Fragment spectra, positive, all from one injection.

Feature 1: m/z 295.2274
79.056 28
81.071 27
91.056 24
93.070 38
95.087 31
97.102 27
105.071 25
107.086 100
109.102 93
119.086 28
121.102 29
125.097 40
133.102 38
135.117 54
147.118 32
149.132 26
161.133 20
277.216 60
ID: Ion formula C18H31O3+; adduct and structure open. Eluted at 431 s.
Peak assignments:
  m/z 81.071 C6H9+
  m/z 93.070 C7H9+
  m/z 95.087 C7H11+
  m/z 97.102 C7H13+ loss of C11H18O3
  m/z 105.071 C8H9+ loss of C10H22O3
  m/z 107.086 C8H11+ loss of C10H20O3
  m/z 109.102 C8H13+ loss of C10H18O3
  m/z 119.086 C9H11+ loss of C9H20O3
  m/z 121.102 C9H13+ loss of C9H18O3
  m/z 125.097 C8H13O+ loss of C10H18O2
  m/z 133.102 C10H13+ loss of C8H18O3
  m/z 135.117 C10H15+ loss of C8H16O3
  m/z 147.118 C11H15+ loss of C7H16O3
  m/z 149.132 C11H17+ loss of C7H14O3
  m/z 161.133 C12H17+ loss of C6H14O3
  m/z 277.216 C18H29O2+ loss of H2O

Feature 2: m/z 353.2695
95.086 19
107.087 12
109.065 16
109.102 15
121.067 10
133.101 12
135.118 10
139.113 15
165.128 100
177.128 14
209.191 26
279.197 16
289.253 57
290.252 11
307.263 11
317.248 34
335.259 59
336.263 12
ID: C21H37O4+; most likely C21H36O4 as [M+H]+. No structure assigned. Eluted at 449 s.
Peak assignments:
  m/z 95.086 C7H11+
  m/z 107.087 C8H11+
  m/z 109.065 C7H9O+
  m/z 109.102 C8H13+
  m/z 133.101 C10H13+
  m/z 135.118 C10H15+
  m/z 139.113 C9H15O+
  m/z 165.128 C11H17O+ loss of C10H20O3
  m/z 177.128 C12H17O+ loss of C9H20O3
  m/z 209.191 C14H25O+ loss of C7H12O3
  m/z 279.197 C17H27O3+ loss of C4H10O
  m/z 289.253 C20H33O+ loss of CH2O2 + H2O
  m/z 307.263 C20H35O2+ loss of CH2O2
  m/z 317.248 C21H33O2+ loss of 2 H2O
  m/z 335.259 C21H35O3+ loss of H2O

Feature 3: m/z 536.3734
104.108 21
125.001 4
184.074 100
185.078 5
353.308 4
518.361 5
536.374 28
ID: Level 3: LPC 19:1 | C27H54NO7P | [M+H]+. Eluted at 452 s.
Peak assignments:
  m/z 104.108 C5H14NO+
  m/z 125.001 C2H6O4P+
  m/z 184.074 C5H15NO4P+
  m/z 518.361 C27H53NO6P+ loss of H2O
  m/z 536.374 C27H55NO7P+ (precursor)

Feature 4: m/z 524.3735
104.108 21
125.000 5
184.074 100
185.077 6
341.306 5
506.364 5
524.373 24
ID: Fragments are those of a lysophosphatidylcholine. Mass fits LPC 18:0, C26H54NO7P, as [M+H]+. Eluted at 458 s.
Peak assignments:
  m/z 104.108 C5H14NO+
  m/z 125.000 C2H6O4P+
  m/z 184.074 C5H15NO4P+
  m/z 341.306 C21H41O3+ loss of C5H14NO4P
  m/z 506.364 C26H53NO6P+ loss of H2O
  m/z 524.373 C26H55NO7P+ (precursor)

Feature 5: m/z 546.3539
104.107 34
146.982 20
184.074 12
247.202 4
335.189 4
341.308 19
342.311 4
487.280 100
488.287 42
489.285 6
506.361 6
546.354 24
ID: [M+Na]+ of LPC 18:0, C26H54NO7P; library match, given at the level the spectrum supports. Eluted at 459 s.
Peak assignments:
  m/z 104.107 C5H14NO+
  m/z 146.982 C2H5NaO4P+
  m/z 487.280 C23H45NaO7P+ loss of C3H9N
  m/z 546.354 C26H54NNaO7P+ (precursor)

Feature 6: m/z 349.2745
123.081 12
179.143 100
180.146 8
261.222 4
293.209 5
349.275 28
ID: Ion formula C22H37O3+; adduct and structure open. Eluted at 463 s.
Peak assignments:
  m/z 123.081 C8H11O+
  m/z 179.143 C12H19O+ loss of C10H18O2
  m/z 261.222 C18H29O+ loss of C4H8O2
  m/z 293.209 C18H29O3+ loss of C4H8
  m/z 349.275 C22H37O3+ (precursor)

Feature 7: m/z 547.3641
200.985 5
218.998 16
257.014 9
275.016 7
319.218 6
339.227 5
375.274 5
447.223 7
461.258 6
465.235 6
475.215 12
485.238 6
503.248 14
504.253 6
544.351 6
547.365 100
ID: Unassigned. Eluted at 482 s.

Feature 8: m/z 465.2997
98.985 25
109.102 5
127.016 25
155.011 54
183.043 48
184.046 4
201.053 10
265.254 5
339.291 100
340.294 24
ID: C23H46O7P+; most likely C23H45O7P as [M+H]+. No structure assigned. Class: Glycerophospholipids. Eluted at 482 s.
Peak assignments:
  m/z 98.985 H4O4P+
  m/z 109.102 C8H13+
  m/z 127.016 C2H8O4P+
  m/z 155.011 C3H8O5P+
  m/z 183.043 C5H12O5P+
  m/z 201.053 C5H14O6P+
  m/z 265.254 C18H33O+
  m/z 339.291 C21H39O3+ loss of C2H7O4P
Structure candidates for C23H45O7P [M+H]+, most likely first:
  CCCCCCCCC=CCCCCCCCC(=O)OCC(O)COP(=O)(O)OCC, p=0.48
  CCCCCCCCC=CCCCCCCCC(=O)OCC(O)COP(=O)(OC)OC, p=0.19
  not listed, p=0.33

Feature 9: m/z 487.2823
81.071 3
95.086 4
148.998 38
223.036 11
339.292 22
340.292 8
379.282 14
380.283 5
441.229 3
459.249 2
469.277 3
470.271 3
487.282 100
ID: C23H45NaO7P+; most likely C23H45O7P as [M+Na]+. No structure assigned. Class: Glycerophospholipids. Eluted at 483 s.
Peak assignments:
  m/z 81.071 C6H9+
  m/z 95.086 C7H11+
  m/z 148.998 C2H7NaO4P+
  m/z 339.292 C21H39O3+ loss of C2H6NaO4P
  m/z 459.249 C21H41NaO7P+ loss of C2H4
  m/z 487.282 C23H45NaO7P+ (precursor)
Structure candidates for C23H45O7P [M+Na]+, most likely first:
  CCCCCCCCC=CCCCCCCCC(=O)OCC(O)COP(=O)(O)OCC, p=0.45
  CCCCCCCCC=CCCCCCCCC(=O)OCC(O)COP(=O)(OC)OC, p=0.25
  not listed, p=0.30

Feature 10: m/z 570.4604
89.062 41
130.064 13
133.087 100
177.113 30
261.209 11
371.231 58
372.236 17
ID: C29H64NO9+; most likely C29H60O9 as [M+NH4]+. No structure assigned. Class: Organooxygen compounds. Eluted at 488 s.
Peak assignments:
  m/z 133.087 C6H13O3+
  m/z 177.113 C8H17O4+
  m/z 371.231 C16H35O9+ loss of C13H29N
Structure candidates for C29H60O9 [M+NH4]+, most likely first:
  CCCCCCCCCCCC(C)OCCOCCOCCOCCOCCOCCOCCOCCO, p=0.26
  CCCCCCCCCCCCCOCCOCCOCCOCCOCCOCCOCCOCCO, p=0.14
  CCCCCCCCCCC(CC)OCCOCCOCCOCCOCCOCCOCCOCCO (in silico), p=0.04
  CCCCCCC(CCCCCC)OCCOCCOCCOCCOCCOCCOCCOCCO (in silico), p=0.03
  not listed, p=0.53

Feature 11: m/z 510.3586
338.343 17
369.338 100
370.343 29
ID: Level 3: C25H52NO7P | [M+H]+ | LPE 20:0 or isomer. Eluted at 493 s.
Peak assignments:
  m/z 338.343 C22H44NO+ loss of C3H9O6P
  m/z 369.338 C23H45O3+ loss of C2H8NO4P

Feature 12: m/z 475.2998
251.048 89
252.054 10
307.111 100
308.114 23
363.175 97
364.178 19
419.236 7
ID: C28H44O4P+; most likely C28H43O4P as [M+H]+. No structure assigned. Class: Organic phosphoric acids and derivatives. Eluted at 502 s.
Peak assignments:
  m/z 307.111 C16H20O4P+ loss of C12H24
  m/z 363.175 C20H28O4P+ loss of C8H16
  m/z 419.236 C24H36O4P+ loss of C4H8
Structure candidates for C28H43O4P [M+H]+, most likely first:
  bis(2,4-ditert-butylphenyl) hydrogen phosphate, CC(C)(C)c1ccc(OP(=O)(O)Oc2ccc(C(C)(C)C)cc2C(C)(C)C)c(C(C)(C)C)c1, p=0.30
  bis(2,6-ditert-butylphenyl) hydrogen phosphate, CC(C)(C)c1cccc(C(C)(C)C)c1OP(=O)(O)Oc1c(C(C)(C)C)cccc1C(C)(C)C, p=0.07
  CC(C)(C)CC(C)(C)c1ccc(OP(=O)(O)Oc2ccc(C(C)(C)CC(C)(C)C)cc2)cc1, p=0.04
  bis(3,5-ditert-butylphenyl) hydrogen phosphate, CC(C)(C)c1cc(OP(=O)(O)Oc2cc(C(C)(C)C)cc(C(C)(C)C)c2)cc(C(C)(C)C)c1, p=0.03
  not listed, p=0.56

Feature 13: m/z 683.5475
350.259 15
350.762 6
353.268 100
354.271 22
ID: Ion formula C38H76NaO8+; adduct and structure open. Eluted at 508 s.

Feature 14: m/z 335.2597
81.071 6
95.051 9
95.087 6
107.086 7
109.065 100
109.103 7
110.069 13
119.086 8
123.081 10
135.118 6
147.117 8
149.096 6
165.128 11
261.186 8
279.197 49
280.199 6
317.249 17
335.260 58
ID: The ion is best explained as C21H35O3+. Eluted at 511 s.
Peak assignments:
  m/z 81.071 C6H9+
  m/z 95.087 C7H11+
  m/z 107.086 C8H11+
  m/z 109.065 C7H9O+
  m/z 109.103 C8H13+
  m/z 119.086 C9H11+
  m/z 123.081 C8H11O+
  m/z 135.118 C10H15+
  m/z 147.117 C11H15+ loss of C10H20O3
  m/z 149.096 C10H13O+ loss of C11H22O2
  m/z 165.128 C11H17O+ loss of C10H18O2
  m/z 261.186 C17H25O2+ loss of C4H10O
  m/z 279.197 C17H27O3+ loss of C4H8
  m/z 317.249 C21H33O2+ loss of H2O
  m/z 335.260 C21H35O3+ (precursor)

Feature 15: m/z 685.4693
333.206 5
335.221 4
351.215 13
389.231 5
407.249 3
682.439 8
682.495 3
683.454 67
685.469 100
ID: Unassigned. Eluted at 520 s.

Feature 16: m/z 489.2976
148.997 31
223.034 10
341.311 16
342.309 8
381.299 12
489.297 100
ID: C23H47NaO7P+; most likely C23H47O7P as [M+Na]+. No structure assigned. Class: Glycerophospholipids. Eluted at 525 s.
Peak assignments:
  m/z 148.997 C2H7NaO4P+
  m/z 223.034 C5H13NaO6P+
  m/z 489.297 C23H47NaO7P+ (precursor)
Structure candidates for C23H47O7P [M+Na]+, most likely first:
  CCCCCCCCCCCCCCCCCC(=O)OCC(O)COP(=O)(O)OCC (in silico), p=0.14
  CCCCCCCCCCCCCCCCCC(=O)OCC(O)COP(=O)(OC)OC (in silico), p=0.06
  not listed, p=0.80

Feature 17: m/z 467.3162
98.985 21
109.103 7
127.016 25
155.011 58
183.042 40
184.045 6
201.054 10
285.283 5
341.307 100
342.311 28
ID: C23H48O7P+; most likely C23H47O7P as [M+H]+. No structure assigned. Class: Glycerophospholipids. Eluted at 526 s.
Peak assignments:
  m/z 98.985 H4O4P+
  m/z 127.016 C2H8O4P+
  m/z 155.011 C3H8O5P+
  m/z 183.042 C5H12O5P+
  m/z 341.307 C21H41O3+ loss of C2H7O4P
Structure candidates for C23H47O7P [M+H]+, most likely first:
  CCCCCCCCCCCCCCCCCC(=O)OCC(O)COP(=O)(O)OCC (in silico), p=0.20
  not listed, p=0.80

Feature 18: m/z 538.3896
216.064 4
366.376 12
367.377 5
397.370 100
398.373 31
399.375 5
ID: Lipid: LPE 22:0 (C27H56NO7P, [M+H]+). Branching and the place of the chain on the backbone are not determined. Eluted at 533 s.
Peak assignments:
  m/z 216.064 C5H15NO6P+
  m/z 366.376 C24H48NO+ loss of C3H9O6P
  m/z 397.370 C25H49O3+ loss of C2H8NO4P

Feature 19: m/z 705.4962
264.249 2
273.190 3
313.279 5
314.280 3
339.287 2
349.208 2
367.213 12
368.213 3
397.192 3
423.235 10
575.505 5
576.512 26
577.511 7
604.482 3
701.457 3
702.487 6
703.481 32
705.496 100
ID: Unassigned. Eluted at 538 s.

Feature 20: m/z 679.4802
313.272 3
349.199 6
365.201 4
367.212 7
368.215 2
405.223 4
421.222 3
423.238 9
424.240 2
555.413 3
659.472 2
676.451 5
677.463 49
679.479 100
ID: Unassigned. Eluted at 548 s.

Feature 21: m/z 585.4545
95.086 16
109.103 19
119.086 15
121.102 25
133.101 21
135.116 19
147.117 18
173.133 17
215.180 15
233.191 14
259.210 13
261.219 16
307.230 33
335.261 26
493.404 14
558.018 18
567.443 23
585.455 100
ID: Best ion formula, uncertain: C37H61O5+. Eluted at 551 s.
Peak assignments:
  m/z 95.086 C7H11+
  m/z 119.086 C9H11+
  m/z 121.102 C9H13+
  m/z 133.101 C10H13+
  m/z 135.116 C10H15+
  m/z 147.117 C11H15+
  m/z 173.133 C13H17+
  m/z 215.180 C16H23+
  m/z 233.191 C16H25O+
  m/z 307.230 C19H31O3+
  m/z 335.261 C21H35O3+
  m/z 493.404 C34H53O2+ loss of C3H8O3
  m/z 567.443 C37H59O4+ loss of H2O
  m/z 585.455 C37H61O5+ (precursor)

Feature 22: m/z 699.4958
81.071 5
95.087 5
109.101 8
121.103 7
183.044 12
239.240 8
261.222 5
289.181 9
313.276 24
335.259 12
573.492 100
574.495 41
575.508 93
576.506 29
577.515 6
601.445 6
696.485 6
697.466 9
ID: [M+H]+ of C39H71O8P: CCC=CCC=CCC=CCCCCCCCC(=O)OC(COC(=O)CCCCCCCCCCCCCCC)COP(=O)(O)OCC, or an isomer much like it. Class: Glycerophospholipids. Eluted at 553 s.
Peak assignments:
  m/z 95.087 C7H11+
  m/z 109.101 C8H13+
  m/z 183.044 C12H7O2+
  m/z 261.222 C18H29O+
  m/z 289.181 C18H25O3+
  m/z 313.276 C19H37O3+
  m/z 335.259 C21H35O3+
  m/z 573.492 C37H65O4+ loss of C2H7O4P
  m/z 575.508 C37H67O4+ loss of C2H5O4P
Structure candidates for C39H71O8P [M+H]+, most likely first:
  CCC=CCC=CCC=CCCCCCCCC(=O)OC(COC(=O)CCCCCCCCCCCCCCC)COP(=O)(O)OCC, p=0.38
  not listed, p=0.62

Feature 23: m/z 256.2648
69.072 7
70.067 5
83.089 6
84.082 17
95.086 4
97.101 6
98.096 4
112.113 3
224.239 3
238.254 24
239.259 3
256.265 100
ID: Ion formula C16H34NO+; adduct and structure open. Eluted at 555 s.
Peak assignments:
  m/z 84.082 C5H10N+ loss of C11H24O
  m/z 95.086 C7H11+ loss of C9H23NO
  m/z 97.101 C7H13+ loss of C9H21NO
  m/z 98.096 C6H12N+ loss of C10H22O
  m/z 112.113 C7H14N+ loss of C9H20O
  m/z 224.239 C15H30N+ loss of CH4O
  m/z 238.254 C16H32N+ loss of H2O
  m/z 256.265 C16H34NO+ (precursor)

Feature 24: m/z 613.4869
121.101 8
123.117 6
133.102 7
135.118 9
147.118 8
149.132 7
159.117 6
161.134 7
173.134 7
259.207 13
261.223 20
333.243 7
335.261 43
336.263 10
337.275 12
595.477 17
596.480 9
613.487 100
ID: C39H65O5+; most likely C39H64O5 as [M+H]+. No structure assigned. Class: Glycerolipids. Eluted at 575 s.
Peak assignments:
  m/z 121.101 C9H13+
  m/z 123.117 C9H15+
  m/z 133.102 C10H13+
  m/z 135.118 C10H15+
  m/z 147.118 C11H15+
  m/z 149.132 C11H17+
  m/z 159.117 C12H15+
  m/z 161.134 C12H17+
  m/z 173.134 C13H17+
  m/z 259.207 C18H27O+
  m/z 261.223 C18H29O+
  m/z 333.243 C21H33O3+
  m/z 335.261 C21H35O3+
  m/z 337.275 C21H37O3+
  m/z 595.477 C39H63O4+ loss of H2O
  m/z 613.487 C39H65O5+ (precursor)

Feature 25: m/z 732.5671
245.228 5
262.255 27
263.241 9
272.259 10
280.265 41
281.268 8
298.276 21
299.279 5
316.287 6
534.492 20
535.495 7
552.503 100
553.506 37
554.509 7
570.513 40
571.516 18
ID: C40H78NO10+; most likely C40H77NO10 as [M+H]+. No structure assigned. Class: Sphingolipids. Eluted at 578 s.
Peak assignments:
  m/z 245.228 C18H29+
  m/z 262.255 C18H32N+
  m/z 272.259 C16H34NO2+
  m/z 280.265 C18H34NO+
  m/z 298.276 C18H36NO2+
  m/z 316.287 C18H38NO3+
  m/z 534.492 C34H64NO3+ loss of C6H14O7
  m/z 552.503 C34H66NO4+ loss of C6H12O6
  m/z 570.513 C34H68NO5+ loss of C6H10O5

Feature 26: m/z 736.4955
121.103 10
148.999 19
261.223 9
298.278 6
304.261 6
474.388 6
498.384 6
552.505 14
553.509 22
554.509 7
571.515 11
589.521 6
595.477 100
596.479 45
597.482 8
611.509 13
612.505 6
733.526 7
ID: Fragments are those of a phosphatidylethanolamine. Mass fits PE 36:6, C41H70NO8P, as [M+H]+. Eluted at 586 s.
Peak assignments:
  m/z 121.103 C9H13+
  m/z 148.999 C4H6O4P+
  m/z 261.223 C18H29O+
  m/z 589.521 C38H69O4+ loss of C3H2NO4P
  m/z 595.477 C39H63O4+ loss of C2H8NO4P
  m/z 611.509 C40H67O4+ loss of CH4NO4P

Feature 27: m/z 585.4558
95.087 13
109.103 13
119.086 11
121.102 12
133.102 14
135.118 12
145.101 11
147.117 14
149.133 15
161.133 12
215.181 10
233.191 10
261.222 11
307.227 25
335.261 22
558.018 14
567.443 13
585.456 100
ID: Best ion formula, uncertain: C37H61O5+. Eluted at 588 s.
Peak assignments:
  m/z 95.087 C7H11+
  m/z 109.103 C8H13+
  m/z 119.086 C9H11+
  m/z 121.102 C9H13+
  m/z 133.102 C10H13+
  m/z 135.118 C10H15+
  m/z 145.101 C11H13+
  m/z 147.117 C11H15+
  m/z 149.133 C11H17+
  m/z 161.133 C12H17+
  m/z 215.181 C16H23+
  m/z 233.191 C16H25O+
  m/z 261.222 C18H29O+
  m/z 307.227 C19H31O3+
  m/z 335.261 C21H35O3+
  m/z 567.443 C37H59O4+ loss of H2O
  m/z 585.456 C37H61O5+ (precursor)

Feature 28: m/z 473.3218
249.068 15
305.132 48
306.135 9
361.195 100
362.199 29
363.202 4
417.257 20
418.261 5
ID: C29H46O3P+; most likely C29H45O3P as [M+H]+. No structure assigned. Class: Benzene and substituted derivatives. Eluted at 589 s.
Peak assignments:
  m/z 305.132 C17H22O3P+ loss of C12H24
  m/z 361.195 C21H30O3P+ loss of C8H16
  m/z 417.257 C25H38O3P+ loss of C4H8
Structure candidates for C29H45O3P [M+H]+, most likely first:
  CC(C)(C)c1ccc(OP(C)(=O)Oc2ccc(C(C)(C)C)cc2C(C)(C)C)c(C(C)(C)C)c1, p=0.25
  bis(2,4-ditert-butylphenyl) methyl phosphite, COP(Oc1ccc(C(C)(C)C)cc1C(C)(C)C)Oc1ccc(C(C)(C)C)cc1C(C)(C)C, p=0.14
  Cc1cc(C(C)(C)C)c(OP(O)Oc2ccc(C(C)(C)C)cc2C(C)(C)C)c(C(C)(C)C)c1, p=0.11
  not listed, p=0.50

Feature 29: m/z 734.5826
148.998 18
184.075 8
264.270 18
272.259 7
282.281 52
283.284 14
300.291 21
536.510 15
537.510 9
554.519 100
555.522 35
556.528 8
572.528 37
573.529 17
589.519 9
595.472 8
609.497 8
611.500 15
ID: C40H80NO10+; most likely C40H79NO10 as [M+H]+. No structure assigned. Class: Sphingolipids. Eluted at 597 s.
Peak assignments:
  m/z 184.075 C12H10NO+
  m/z 264.270 C18H34N+
  m/z 272.259 C16H34NO2+
  m/z 282.281 C18H36NO+
  m/z 300.291 C18H38NO2+
  m/z 554.519 C34H68NO4+ loss of C6H12O6
  m/z 556.528 C34H70NO4+ loss of C6H10O6
  m/z 572.528 C34H70NO5+ loss of C6H10O5
  m/z 589.519 C38H69O4+ loss of C2H11NO6
  m/z 609.497 C33H69O9+ loss of C7H11NO

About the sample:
Source given for the study: food metagenome
Instrument: maXis
Preparation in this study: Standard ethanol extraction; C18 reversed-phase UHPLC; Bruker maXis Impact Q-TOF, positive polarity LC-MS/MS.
Extract: ethanol
Material: cauliflower
Method: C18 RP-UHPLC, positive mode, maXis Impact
Treatment: raw
Project: GFOP - Food - Plate12 fruit vegetable
